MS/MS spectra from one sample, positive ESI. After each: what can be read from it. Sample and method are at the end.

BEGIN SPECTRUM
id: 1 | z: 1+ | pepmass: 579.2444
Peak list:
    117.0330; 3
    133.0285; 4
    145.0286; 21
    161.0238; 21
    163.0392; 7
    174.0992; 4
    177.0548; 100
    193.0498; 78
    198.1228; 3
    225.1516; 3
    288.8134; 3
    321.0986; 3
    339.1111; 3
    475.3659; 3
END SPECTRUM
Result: Composition C29H39O12+; not identified further. Confidence 0.96. Elutes at 181 s.
Peaks:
- m/z 193.0498 C10H9O4+
- m/z 177.0548 C10H9O3+
- m/z 163.0392 C9H7O3+
- m/z 161.0238 C9H5O3+
- m/z 145.0286 C9H5O2+
- m/z 133.0285 C8H5O2+

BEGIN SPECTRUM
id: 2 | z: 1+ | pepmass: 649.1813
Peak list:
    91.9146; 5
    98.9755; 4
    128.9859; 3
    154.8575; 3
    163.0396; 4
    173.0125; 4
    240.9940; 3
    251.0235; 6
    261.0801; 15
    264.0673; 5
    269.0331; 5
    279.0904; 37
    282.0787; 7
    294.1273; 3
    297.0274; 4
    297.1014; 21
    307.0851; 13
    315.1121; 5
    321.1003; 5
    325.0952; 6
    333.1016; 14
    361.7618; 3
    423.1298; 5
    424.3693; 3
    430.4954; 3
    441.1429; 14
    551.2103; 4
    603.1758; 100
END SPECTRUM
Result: No annotation. Elutes at 160 s.

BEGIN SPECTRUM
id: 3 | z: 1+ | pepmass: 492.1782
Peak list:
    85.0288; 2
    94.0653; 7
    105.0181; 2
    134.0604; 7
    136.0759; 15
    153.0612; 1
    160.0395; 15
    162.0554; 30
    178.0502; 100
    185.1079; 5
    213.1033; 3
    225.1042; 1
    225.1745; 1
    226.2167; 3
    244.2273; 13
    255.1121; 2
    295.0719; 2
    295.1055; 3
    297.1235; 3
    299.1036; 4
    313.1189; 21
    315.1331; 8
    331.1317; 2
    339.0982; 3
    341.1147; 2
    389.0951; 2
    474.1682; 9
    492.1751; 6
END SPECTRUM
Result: Composition C26H26N3O7+; not identified further. Confidence 0.98. Elutes at 208 s.
Peaks:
- m/z 492.1751 precursor
- m/z 474.1682 C26H24N3O6+ (H2O lost)
- m/z 315.1331 C17H19N2O4+
- m/z 313.1189 C17H17N2O4+
- m/z 185.1079 C12H13N2+
- m/z 178.0502 C9H8NO3+
- m/z 162.0554 C9H8NO2+
- m/z 160.0395 C9H6NO2+
- m/z 136.0759 C8H10NO+
- m/z 134.0604 C8H8NO+
- m/z 94.0653 C6H8N+

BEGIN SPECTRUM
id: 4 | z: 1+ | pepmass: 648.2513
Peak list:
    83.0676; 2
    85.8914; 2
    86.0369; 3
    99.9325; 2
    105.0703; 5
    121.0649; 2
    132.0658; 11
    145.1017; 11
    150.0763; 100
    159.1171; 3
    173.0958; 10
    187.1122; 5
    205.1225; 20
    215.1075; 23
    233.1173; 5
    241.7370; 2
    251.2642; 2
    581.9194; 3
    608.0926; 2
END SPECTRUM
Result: Precursor ion composition C28H42NO16+; no structure assigned. Elutes at 182 s.
Peaks:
- m/z 233.1173 C14H17O3+
- m/z 215.1075 C14H15O2+
- m/z 205.1225 C13H17O2+
- m/z 187.1122 C13H15O+
- m/z 173.0958 C12H13O+
- m/z 150.0763 C5H12NO4+
- m/z 145.1017 C11H13+
- m/z 105.0703 C8H9+

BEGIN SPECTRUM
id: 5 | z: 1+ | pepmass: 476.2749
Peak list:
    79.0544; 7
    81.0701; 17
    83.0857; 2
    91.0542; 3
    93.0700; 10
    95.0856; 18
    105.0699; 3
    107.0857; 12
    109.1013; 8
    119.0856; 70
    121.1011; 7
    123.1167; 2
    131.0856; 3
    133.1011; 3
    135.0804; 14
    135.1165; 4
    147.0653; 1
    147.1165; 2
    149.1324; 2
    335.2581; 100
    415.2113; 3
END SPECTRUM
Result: Composition C23H43NO7P+; not identified further. Likely class: Glycerophospholipids. Confidence 1.00. Elutes at 289 s.
Peaks:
- m/z 335.2581 C21H35O3+
- m/z 135.0804 C9H11O+
- m/z 121.1011 C9H13+
- m/z 119.0856 C9H11+
- m/z 109.1013 C8H13+
- m/z 107.0857 C8H11+
- m/z 95.0856 C7H11+
- m/z 93.0700 C7H9+
- m/z 81.0701 C6H9+
- m/z 79.0544 C6H7+

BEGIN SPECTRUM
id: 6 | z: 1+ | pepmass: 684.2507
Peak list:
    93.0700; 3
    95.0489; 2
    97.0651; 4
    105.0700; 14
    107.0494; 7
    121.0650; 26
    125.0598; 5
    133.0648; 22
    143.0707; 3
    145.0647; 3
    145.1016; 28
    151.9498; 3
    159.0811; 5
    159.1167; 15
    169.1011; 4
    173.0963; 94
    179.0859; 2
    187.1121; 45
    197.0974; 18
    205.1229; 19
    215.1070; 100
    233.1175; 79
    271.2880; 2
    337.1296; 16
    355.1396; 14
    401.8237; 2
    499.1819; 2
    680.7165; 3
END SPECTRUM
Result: Ion formula probably C31H42NO16+. Confidence 0.66. Elutes at 192 s.
Peaks:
- m/z 355.1396 C17H23O8+
- m/z 337.1296 C17H21O7+
- m/z 233.1175 C14H17O3+
- m/z 215.1070 C14H15O2+
- m/z 205.1229 C13H17O2+
- m/z 197.0974 C14H13O+
- m/z 187.1121 C13H15O+
- m/z 173.0963 C12H13O+
- m/z 169.1011 C13H13+
- m/z 159.1167 C12H15+
- m/z 159.0811 C11H11O+
- m/z 145.1016 C11H13+
- m/z 133.0648 C9H9O+
- m/z 125.0598 C7H9O2+
- m/z 121.0650 C8H9O+
- m/z 107.0494 C7H7O+
- m/z 105.0700 C8H9+

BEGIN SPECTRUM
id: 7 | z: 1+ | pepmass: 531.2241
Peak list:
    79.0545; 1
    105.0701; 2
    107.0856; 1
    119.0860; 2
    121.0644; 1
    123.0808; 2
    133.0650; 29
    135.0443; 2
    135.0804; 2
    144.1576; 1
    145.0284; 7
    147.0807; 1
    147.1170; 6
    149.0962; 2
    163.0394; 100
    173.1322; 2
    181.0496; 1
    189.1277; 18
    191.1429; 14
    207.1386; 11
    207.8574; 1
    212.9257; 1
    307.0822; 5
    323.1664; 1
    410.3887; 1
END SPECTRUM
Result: Composition C28H35O10+; not identified further. Confidence 0.95. Elutes at 181 s.
Peaks:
- m/z 307.0822 C15H15O7+
- m/z 207.1386 C13H19O2+
- m/z 191.1429 C13H19O+
- m/z 189.1277 C13H17O+
- m/z 163.0394 C9H7O3+
- m/z 147.1170 C11H15+
- m/z 145.0284 C9H5O2+
- m/z 133.0650 C9H9O+

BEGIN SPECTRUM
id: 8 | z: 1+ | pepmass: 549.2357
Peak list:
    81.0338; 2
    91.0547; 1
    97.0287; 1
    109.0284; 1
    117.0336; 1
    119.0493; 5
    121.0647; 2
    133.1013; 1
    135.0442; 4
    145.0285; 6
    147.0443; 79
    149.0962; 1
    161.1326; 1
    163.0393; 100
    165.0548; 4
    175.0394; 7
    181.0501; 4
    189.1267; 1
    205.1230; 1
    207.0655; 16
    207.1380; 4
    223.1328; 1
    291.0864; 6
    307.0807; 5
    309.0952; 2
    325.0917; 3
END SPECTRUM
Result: Likely formula C28H36O11 ([M+H]+, ion C28H37O11+). Confidence 0.93. Elutes at 173 s.
Peaks:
- m/z 307.0807 C15H15O7+
- m/z 291.0864 C15H15O6+
- m/z 207.1380 C13H19O2+
- m/z 207.0655 C11H11O4+
- m/z 175.0394 C10H7O3+
- m/z 163.0393 C9H7O3+
- m/z 147.0443 C9H7O2+
- m/z 145.0285 C9H5O2+
- m/z 119.0493 C8H7O+
Candidates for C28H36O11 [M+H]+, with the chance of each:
- CC1=CC(=O)CC(C)(C)C1(O)C=CC(C)OC1OC(COC(=O)C=Cc2ccc(O)c(O)c2)C(O)C(O)C1O (30%)
- CC(=O)C=CC1=C(C)C(O)C(OC2OC(COC(=O)C=Cc3ccc(O)c(O)c3)C(O)C(O)C2O)CC1(C)C (27%)
- other (43%)

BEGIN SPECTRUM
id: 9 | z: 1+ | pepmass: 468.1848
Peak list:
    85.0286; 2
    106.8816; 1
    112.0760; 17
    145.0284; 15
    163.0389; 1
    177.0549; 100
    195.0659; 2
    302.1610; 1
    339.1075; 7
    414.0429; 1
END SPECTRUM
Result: Likely formula C22H29NO10 ([M+H]+, ion C22H30NO10+). Confidence 0.91. Elutes at 171 s.
Peaks:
- m/z 339.1075 C16H19O8+
- m/z 177.0549 C10H9O3+
- m/z 145.0284 C9H5O2+
- m/z 112.0760 C6H10NO+

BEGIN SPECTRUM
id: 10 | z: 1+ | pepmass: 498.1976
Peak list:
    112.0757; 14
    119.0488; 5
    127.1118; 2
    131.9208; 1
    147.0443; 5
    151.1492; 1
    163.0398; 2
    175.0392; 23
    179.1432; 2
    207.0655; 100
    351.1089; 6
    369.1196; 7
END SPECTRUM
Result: Composition C23H32NO11+; not identified further. Confidence 1.00. Elutes at 170 s.
Peaks:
- m/z 369.1196 C17H21O9+
- m/z 351.1089 C17H19O8+
- m/z 207.0655 C11H11O4+
- m/z 175.0392 C10H7O3+
- m/z 147.0443 C9H7O2+
- m/z 119.0488 C8H7O+
- m/z 112.0757 C6H10NO+

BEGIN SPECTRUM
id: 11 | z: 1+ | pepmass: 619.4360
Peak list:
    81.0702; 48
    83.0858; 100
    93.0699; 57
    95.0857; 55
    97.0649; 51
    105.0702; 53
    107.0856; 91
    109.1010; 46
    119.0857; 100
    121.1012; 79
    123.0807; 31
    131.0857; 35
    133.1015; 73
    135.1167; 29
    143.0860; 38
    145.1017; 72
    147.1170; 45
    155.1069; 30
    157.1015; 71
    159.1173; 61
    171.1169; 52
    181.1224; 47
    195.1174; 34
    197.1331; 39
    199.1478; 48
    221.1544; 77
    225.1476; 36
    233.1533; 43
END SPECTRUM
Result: Composition C40H59O5+; not identified further. Another ion of the same compound would help confirm this. Confidence 0.98. Elutes at 330 s.
Peaks:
- m/z 233.1533 C15H21O2+
- m/z 221.1544 C14H21O2+
- m/z 199.1478 C15H19+
- m/z 197.1331 C15H17+
- m/z 195.1174 C15H15+
- m/z 181.1224 C11H17O2+
- m/z 171.1169 C13H15+
- m/z 159.1173 C12H15+
- m/z 157.1015 C12H13+
- m/z 155.1069 C9H15O2+
- m/z 147.1170 C11H15+
- m/z 145.1017 C11H13+
- m/z 143.0860 C11H11+
- m/z 135.1167 C10H15+
- m/z 133.1015 C10H13+
- m/z 131.0857 C10H11+
- m/z 123.0807 C8H11O+
- m/z 121.1012 C9H13+
- m/z 119.0857 C9H11+
- m/z 109.1010 C8H13+
- m/z 107.0856 C8H11+
- m/z 105.0702 C8H9+
- m/z 97.0649 C6H9O+
- m/z 95.0857 C7H11+
- m/z 93.0699 C7H9+
- m/z 83.0858 C6H11+
- m/z 81.0702 C6H9+

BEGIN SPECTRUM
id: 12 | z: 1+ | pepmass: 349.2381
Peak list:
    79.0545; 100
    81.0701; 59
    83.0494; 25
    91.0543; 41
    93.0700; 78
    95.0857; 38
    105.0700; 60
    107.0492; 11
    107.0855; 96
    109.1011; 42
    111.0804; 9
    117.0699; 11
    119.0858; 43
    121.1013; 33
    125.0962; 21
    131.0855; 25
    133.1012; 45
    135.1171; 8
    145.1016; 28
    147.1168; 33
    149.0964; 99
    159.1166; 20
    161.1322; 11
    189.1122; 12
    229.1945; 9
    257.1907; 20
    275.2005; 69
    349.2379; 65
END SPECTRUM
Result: Composition C21H33O4+; not identified further. Confidence 1.00. Elutes at 296 s.
Peaks:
- m/z 349.2379 precursor
- m/z 275.2005 C18H27O2+ (C3H6O2 lost)
- m/z 257.1907 C18H25O+ (C3H8O3 lost)
- m/z 229.1945 C17H25+
- m/z 189.1122 C9H17O4+
- m/z 161.1322 C12H17+
- m/z 159.1166 C12H15+
- m/z 149.0964 C10H13O+
- m/z 147.1168 C11H15+
- m/z 145.1016 C11H13+
- m/z 135.1171 C10H15+
- m/z 133.1012 C10H13+
- m/z 131.0855 C10H11+
- m/z 125.0962 C8H13O+
- m/z 121.1013 C9H13+
- m/z 119.0858 C9H11+
- m/z 117.0699 C9H9+
- m/z 111.0804 C7H11O+
- m/z 109.1011 C8H13+
- m/z 107.0855 C8H11+
- m/z 107.0492 C7H7O+
- m/z 105.0700 C8H9+
- m/z 95.0857 C7H11+
- m/z 93.0700 C7H9+
- m/z 91.0543 C7H7+
- m/z 83.0494 C5H7O+
- m/z 81.0701 C6H9+
- m/z 79.0545 C6H7+

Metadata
Species: Cucumis melo
Mass spectrometer: Q Exactive
Material: leaf 3
Treatment: Pseudomonas 1606 and 3610 together
Project: bacterized plants
